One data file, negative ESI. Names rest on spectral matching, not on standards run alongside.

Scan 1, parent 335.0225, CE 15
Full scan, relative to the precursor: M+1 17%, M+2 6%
91.019 8
93.034 3
119.051 2
121.029 5 C7H5O2-
127.049 1
133.031 2
135.009 10
148.017 3
149.025 65 C8H5O3-
150.028 10
151.029 1
207.151 1
237.066 1
243.881 1
254.050 1
255.066 100 C15H11O4- (loss of SO3)
256.069 13
267.120 2
269.148 1
335.023 2 C15H11O7S- precursor
-> C15H11O7S-; most likely C15H12O7S as [M-H]-. No structure assigned. Observed at 3.6 min.
Chance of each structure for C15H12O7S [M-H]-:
- O=C1c2ccc(O)cc2OCC1c1ccc(OS(=O)(=O)O)cc1 (in silico) (12%)
- O=C1c2ccc(OS(=O)(=O)O)cc2OCC1c1ccc(O)cc1 (in silico) (4%)
- other (84%)

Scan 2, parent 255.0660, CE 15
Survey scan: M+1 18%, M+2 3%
63.938 3
83.047 2
91.021 8
92.020 3
92.024 3
93.034 13 C6H5O-
109.033 3
118.942 5
119.046 5
121.029 13 C7H5O2-
121.040 3
122.036 2
130.064 4
131.072 2
132.023 4
135.009 39
147.046 4
148.016 11
149.025 100 C8H5O3-
150.026 10
151.042 6
160.055 3
171.092 4
174.056 4
175.073 5
175.078 4
211.038 7
211.133 7
230.998 3
239.038 3
255.065 23 C15H11O4- precursor
-> Tentative: Dihydrodaidzein (C15H12O4, [M-H]-), O=C1c2ccc(O)cc2OCC1c1ccc(O)cc1, or a close isomer. Class: Isoflavonoids. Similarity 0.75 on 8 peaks. Possibly an in-source product of scan 1. Observed at 3.6 min.

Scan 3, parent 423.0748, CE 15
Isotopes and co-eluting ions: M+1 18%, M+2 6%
92.026 4
108.022 3
109.029 2
135.045 4 C8H7O2-
136.017 57
137.024 22 C7H5O3-
138.028 1
151.040 45 C8H7O3-
152.043 4
159.044 2
160.053 3
161.061 2
162.033 1
163.039 2
175.077 1
176.048 1
177.056 2
179.035 1
189.056 1
191.072 2
283.099 2
297.113 2
313.107 1
343.118 96 C19H19O6- (loss of SO3)
344.122 20
345.123 2
423.075 100 C19H19O9S- precursor
-> C19H19O9S-; most likely C19H20O9S as [M-H]-. No structure assigned. Class: Furanoid lignans. Observed at 4.3 min.

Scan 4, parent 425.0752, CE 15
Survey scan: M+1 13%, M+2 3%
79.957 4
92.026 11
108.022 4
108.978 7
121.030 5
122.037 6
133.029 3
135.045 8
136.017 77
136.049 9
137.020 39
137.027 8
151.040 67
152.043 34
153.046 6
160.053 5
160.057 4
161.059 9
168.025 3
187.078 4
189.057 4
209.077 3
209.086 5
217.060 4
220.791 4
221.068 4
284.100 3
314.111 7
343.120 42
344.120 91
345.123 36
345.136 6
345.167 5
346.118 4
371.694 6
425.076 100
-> No annotation. Observed at 4.3 min.

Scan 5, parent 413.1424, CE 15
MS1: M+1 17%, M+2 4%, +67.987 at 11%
75.009 3
85.030 2
87.008 1
113.025 7 C5H5O3-
114.027 1
175.024 1
239.074 3
327.142 1
345.155 100
346.158 17
347.158 3
367.137 2
413.139 2 C17H26NaO10- precursor
-> The ion is C17H26NaO10-. Another ion of the same compound would help confirm this. Observed at 4.6 min.

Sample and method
Mass spectrometer: Waters SYNAPT G2-S
